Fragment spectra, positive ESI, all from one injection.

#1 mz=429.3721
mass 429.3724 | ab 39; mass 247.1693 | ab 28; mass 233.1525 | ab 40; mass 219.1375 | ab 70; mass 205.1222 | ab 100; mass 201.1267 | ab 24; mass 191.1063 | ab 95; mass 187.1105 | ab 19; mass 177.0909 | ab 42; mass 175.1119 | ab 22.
Composition C29H49O2+; not identified further. It comes off at 603 s.
Annotated peaks: 175.1119: C12H15O+; 177.0909: C11H13O2+; 191.1063: C12H15O2+; 201.1267: C14H17O+; 205.1222: C13H17O2+; 219.1375: C14H19O2+; 233.1525: C15H21O2+; 247.1693: C16H23O2+; 429.3724: C29H49O2+ precursor

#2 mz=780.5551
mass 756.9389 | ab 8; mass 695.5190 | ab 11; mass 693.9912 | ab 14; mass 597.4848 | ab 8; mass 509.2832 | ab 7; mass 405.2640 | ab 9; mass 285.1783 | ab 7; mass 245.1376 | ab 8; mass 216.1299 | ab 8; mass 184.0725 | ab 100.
Level 3: PC 36:5 | C44H78NO8P | [M+H]+. It comes off at 423 s.
Annotated peaks: 184.0725: C5H15NO4P+; 245.1376: C12H21O5+; 405.2640: C24H37O5+

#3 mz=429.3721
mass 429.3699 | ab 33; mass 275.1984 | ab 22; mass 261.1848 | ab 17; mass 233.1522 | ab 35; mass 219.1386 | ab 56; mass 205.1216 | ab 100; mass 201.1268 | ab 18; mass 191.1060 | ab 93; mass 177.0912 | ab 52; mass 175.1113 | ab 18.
Composition C29H49O2+; not identified further. It comes off at 602 s.
Annotated peaks: 175.1113: C12H15O+; 177.0912: C11H13O2+; 191.1060: C12H15O2+; 201.1268: C14H17O+; 205.1216: C13H17O2+; 219.1386: C14H19O2+; 261.1848: C17H25O2+; 429.3699: C29H49O2+ precursor

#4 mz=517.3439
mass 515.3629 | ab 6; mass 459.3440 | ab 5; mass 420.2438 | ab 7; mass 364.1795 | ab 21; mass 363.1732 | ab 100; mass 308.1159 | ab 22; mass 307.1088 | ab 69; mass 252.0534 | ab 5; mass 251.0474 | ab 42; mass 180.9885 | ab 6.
Likely formula C31H49O4P ([M+H]+, ion C31H50O4P+). It comes off at 589 s.
Chance of each structure for C31H49O4P [M+H]+: 0.14 CC(C)OP(=O)(Oc1ccc(C(C)(C)C)cc1C(C)(C)C)Oc1ccc(C(C)(C)C)cc1C(C)(C)C (in silico); 0.06 CCCOP(=O)(Oc1ccc(C(C)(C)C)cc1C(C)(C)C)Oc1ccc(C(C)(C)C)cc1C(C)(C)C (in silico); 0.80 none of these
Annotated peaks: 251.0474: C12H12O4P+; 307.1088: C16H20O4P+; 308.1159: C16H21O4P+•; 363.1732: C20H28O4P+

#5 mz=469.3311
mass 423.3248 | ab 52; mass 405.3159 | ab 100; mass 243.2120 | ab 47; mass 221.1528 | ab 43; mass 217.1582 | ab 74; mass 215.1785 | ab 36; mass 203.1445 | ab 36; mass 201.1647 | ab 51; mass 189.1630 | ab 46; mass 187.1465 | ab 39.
Composition C30H45O4+; not identified further. It comes off at 409 s.
Annotated peaks: 189.1630: C14H21+; 215.1785: C16H23+; 217.1582: C15H21O+; 221.1528: C14H21O2+; 405.3159: C29H41O+ loss of CH2O2 + H2O; 423.3248: C29H43O2+ loss of CH2O2

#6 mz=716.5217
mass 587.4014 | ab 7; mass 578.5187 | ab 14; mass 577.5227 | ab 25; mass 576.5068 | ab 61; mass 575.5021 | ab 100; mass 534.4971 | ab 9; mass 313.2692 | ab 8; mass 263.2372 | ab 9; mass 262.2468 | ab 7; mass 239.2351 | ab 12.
Composition C39H75NO8P+; not identified further. Likely class: Glycerophospholipids. It comes off at 509 s.
Annotated peaks: 263.2372: C18H31O+; 575.5021: C37H67O4+

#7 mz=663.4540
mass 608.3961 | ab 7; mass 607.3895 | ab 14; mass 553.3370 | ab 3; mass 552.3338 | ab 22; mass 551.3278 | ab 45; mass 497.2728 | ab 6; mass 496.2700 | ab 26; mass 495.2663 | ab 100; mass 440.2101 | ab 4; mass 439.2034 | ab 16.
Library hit: Tris(2,4-di-tert-butylphenyl)phosphate; C42H63O4P; [M+H]+; c1(C(C)(C)C)ccc(OP(=O)(Oc2ccc(C(C)(C)C)cc2C(C)(C)C)Oc2ccc(C(C)(C)C)cc2C(C)(C)C)c(C(C)(C)C)c1. It comes off at 679 s.
Annotated peaks: 439.2034: C26H32O4P+; 495.2663: C30H40O4P+; 551.3278: C34H48O4P+; 607.3895: C38H56O4P+ loss of C4H8

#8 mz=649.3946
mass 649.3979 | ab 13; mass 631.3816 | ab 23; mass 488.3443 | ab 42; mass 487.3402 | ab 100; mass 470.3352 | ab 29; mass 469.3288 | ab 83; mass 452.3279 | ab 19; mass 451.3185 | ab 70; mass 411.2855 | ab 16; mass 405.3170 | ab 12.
Likely formula C36H56O10 ([M+H]+, ion C36H57O10+). It comes off at 285 s.
Annotated peaks: 451.3185: C30H43O3+; 452.3279: C30H44O3+•; 469.3288: C30H45O4+; 487.3402: C30H47O5+; 631.3816: C36H55O9+ loss of H2O; 649.3979: C36H57O10+ precursor

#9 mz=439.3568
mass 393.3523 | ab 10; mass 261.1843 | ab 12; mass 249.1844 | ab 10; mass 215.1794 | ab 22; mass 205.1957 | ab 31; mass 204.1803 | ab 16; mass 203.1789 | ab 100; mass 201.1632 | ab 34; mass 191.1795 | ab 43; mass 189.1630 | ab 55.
Composition C30H47O2+; not identified further. It comes off at 471 s.
Annotated peaks: 189.1630: C14H21+; 191.1795: C14H23+; 201.1632: C15H21+; 203.1789: C15H23+; 205.1957: C15H25+; 215.1794: C16H23+; 249.1844: C16H25O2+; 261.1843: C17H25O2+; 393.3523: C29H45+ loss of CH2O2

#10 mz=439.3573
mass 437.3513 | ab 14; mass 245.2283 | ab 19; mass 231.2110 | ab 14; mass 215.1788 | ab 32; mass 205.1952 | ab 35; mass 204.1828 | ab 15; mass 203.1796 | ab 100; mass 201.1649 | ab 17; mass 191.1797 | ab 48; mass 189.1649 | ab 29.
Composition C30H47O2+; not identified further. It comes off at 524 s.
Annotated peaks: 191.1797: C14H23+; 203.1796: C15H23+; 205.1952: C15H25+; 215.1788: C16H23+; 231.2110: C17H27+

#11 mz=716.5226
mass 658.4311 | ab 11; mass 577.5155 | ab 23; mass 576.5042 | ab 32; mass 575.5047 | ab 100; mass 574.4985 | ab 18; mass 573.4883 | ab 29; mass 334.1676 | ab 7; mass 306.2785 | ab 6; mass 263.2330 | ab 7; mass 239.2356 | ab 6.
Level 3: PE 34:2 | C39H74NO8P | [M+H]+. It comes off at 541 s.
Annotated peaks: 239.2356: C16H31O+; 306.2785: C20H36NO+; 573.4883: C37H65O4+; 575.5047: C37H67O4+

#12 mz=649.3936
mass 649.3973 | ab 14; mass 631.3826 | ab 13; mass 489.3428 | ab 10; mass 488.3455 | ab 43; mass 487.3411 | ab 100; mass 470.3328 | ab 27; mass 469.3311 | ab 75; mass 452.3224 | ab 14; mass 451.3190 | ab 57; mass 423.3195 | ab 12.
Likely formula C36H56O10 ([M+H]+, ion C36H57O10+). It comes off at 286 s.
Annotated peaks: 451.3190: C30H43O3+; 469.3311: C30H45O4+; 487.3411: C30H47O5+; 631.3826: C36H55O9+ loss of H2O; 649.3973: C36H57O10+ precursor

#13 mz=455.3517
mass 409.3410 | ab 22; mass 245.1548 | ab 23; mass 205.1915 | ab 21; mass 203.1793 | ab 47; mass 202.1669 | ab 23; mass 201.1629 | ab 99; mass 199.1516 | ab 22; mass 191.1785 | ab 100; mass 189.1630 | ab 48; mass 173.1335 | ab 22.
Composition C30H47O3+; not identified further. Likely class: Prenol lipids. It comes off at 347 s.
Chance of each structure for C30H48O4 [M+H-H2O]+: 0.09 Echinocystic acid, CC1(C)CCC2(C(=O)O)C(O)CC3(C)C(=CCC4C5(C)CCC(O)C(C)(C)C5CCC43C)C2C1; 0.07 Triptotriterpenic acid A, CC1(C(=O)O)CC(O)C2(C)CCC3(C)C(=CCC4C5(C)CCC(O)C(C)(C)C5CCC43C)C2C1; 0.04 Pomolic acid, CC1CCC2(C(=O)O)CCC3(C)C(=CCC4C5(C)CCC(O)C(C)(C)C5CCC43C)C2C1(C)O; 0.80 none of these
Annotated peaks: 189.1630: C14H21+; 191.1785: C14H23+; 201.1629: C15H21+; 203.1793: C15H23+

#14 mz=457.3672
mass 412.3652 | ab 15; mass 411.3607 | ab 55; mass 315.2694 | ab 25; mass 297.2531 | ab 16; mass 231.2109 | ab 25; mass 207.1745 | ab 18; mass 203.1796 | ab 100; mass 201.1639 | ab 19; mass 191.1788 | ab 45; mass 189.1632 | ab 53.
Likely formula C30H48O3 ([M+H]+, ion C30H49O3+). It comes off at 378 s.
Annotated peaks: 189.1632: C14H21+; 191.1788: C14H23+; 201.1639: C15H21+; 203.1796: C15H23+; 207.1745: C14H23O+; 231.2109: C17H27+; 315.2694: C22H35O+; 411.3607: C29H47O+ loss of CH2O2

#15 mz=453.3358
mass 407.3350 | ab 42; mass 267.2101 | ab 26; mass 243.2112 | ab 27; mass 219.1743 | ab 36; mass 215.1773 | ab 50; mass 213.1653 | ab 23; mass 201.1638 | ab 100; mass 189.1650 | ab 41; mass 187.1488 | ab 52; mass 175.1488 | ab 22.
Composition C30H45O3+; not identified further. It comes off at 335 s.
Annotated peaks: 175.1488: C13H19+; 187.1488: C14H19+; 201.1638: C15H21+; 219.1743: C15H23O+; 243.2112: C18H27+; 267.2101: C20H27+

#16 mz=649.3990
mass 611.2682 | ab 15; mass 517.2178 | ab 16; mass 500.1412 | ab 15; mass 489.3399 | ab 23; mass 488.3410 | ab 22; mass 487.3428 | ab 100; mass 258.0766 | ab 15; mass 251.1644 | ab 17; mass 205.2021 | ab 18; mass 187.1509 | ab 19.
Unassigned. It comes off at 249 s.

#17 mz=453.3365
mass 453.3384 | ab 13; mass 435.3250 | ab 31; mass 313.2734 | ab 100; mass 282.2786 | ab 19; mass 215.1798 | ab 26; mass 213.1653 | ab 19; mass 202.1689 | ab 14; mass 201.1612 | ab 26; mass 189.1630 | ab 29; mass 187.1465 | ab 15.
Composition C30H45O3+; not identified further. It comes off at 389 s.
Chance of each structure: 0.19 euscaphic acid, CC1CCC2(C(=O)O)CCC3(C)C(=CCC4C5(C)CC(O)C(O)C(C)(C)C5CCC43C)C2C1(C)O as [M+H-2H2O]+; 0.09 Sculponeatic acid, CC1(C)C=C(CO)C2(C)C1CCC1(C)C2CC=C2C3C(O)C(C)(C)CCC3(C(=O)O)CCC21C as [M+H-H2O]+; 0.72 none of these
Annotated peaks: 189.1630: C14H21+; 215.1798: C16H23+; 313.2734: C19H37O3+; 435.3250: C30H43O2+ loss of H2O; 453.3384: C30H45O3+ precursor

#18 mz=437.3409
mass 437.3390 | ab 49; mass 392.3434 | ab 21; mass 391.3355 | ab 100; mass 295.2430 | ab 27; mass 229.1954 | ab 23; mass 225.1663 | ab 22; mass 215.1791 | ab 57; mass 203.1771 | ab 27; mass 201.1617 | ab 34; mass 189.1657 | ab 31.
Composition C30H45O2+; not identified further. It comes off at 394 s.
Annotated peaks: 215.1791: C16H23+; 229.1954: C17H25+; 295.2430: C22H31+; 391.3355: C29H43+ loss of CH2O2; 392.3434: C29H44+•; 437.3390: C30H45O2+ precursor

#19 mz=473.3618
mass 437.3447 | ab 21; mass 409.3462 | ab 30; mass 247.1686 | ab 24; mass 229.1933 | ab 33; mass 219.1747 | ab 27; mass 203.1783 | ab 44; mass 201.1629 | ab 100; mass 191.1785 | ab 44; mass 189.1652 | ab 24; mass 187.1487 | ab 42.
Likely formula C30H48O4 ([M+H]+, ion C30H49O4+). It comes off at 364 s.
Annotated peaks: 187.1487: C14H19+; 191.1785: C14H23+; 201.1629: C15H21+; 203.1783: C15H23+; 219.1747: C15H23O+; 247.1686: C16H23O2+; 409.3462: C29H45O+ loss of CH2O2 + H2O

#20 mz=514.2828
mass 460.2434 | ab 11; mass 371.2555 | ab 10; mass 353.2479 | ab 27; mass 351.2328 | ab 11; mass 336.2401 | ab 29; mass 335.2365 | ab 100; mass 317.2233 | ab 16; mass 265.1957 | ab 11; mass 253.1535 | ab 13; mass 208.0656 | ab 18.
Composition C26H44NO7S+; not identified further. It comes off at 248 s.
Annotated peaks: 265.1957: C20H25+; 335.2365: C24H31O+; 351.2328: C24H31O2+; 353.2479: C24H33O2+

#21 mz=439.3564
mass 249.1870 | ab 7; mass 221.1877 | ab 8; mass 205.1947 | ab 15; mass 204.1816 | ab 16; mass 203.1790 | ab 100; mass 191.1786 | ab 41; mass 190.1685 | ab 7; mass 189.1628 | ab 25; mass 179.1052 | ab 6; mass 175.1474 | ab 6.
Composition C30H47O2+; not identified further. Likely class: Prenol lipids. It comes off at 376 s.
Annotated peaks: 175.1474: C13H19+; 189.1628: C14H21+; 191.1786: C14H23+; 203.1790: C15H23+; 205.1947: C15H25+

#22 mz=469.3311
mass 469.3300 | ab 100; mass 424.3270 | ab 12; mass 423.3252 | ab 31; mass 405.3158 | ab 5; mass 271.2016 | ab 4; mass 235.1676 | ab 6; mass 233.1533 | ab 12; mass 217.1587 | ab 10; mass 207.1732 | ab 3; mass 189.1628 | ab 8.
Composition C30H45O4+; not identified further. It comes off at 422 s.
Annotated peaks: 189.1628: C14H21+; 207.1732: C14H23O+; 217.1587: C15H21O+; 233.1533: C15H21O2+; 405.3158: C29H41O+ loss of CH2O2 + H2O; 423.3252: C29H43O2+ loss of CH2O2; 469.3300: C30H45O4+ precursor

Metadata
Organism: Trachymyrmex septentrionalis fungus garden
Instrument: maXis
Study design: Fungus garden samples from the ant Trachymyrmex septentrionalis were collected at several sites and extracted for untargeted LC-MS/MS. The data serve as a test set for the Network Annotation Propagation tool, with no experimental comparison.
Method: C18 reversed phase, ESI, maXis Q-TOF
Material: fungus garden
Extract: dichloromethane/methanol
Title: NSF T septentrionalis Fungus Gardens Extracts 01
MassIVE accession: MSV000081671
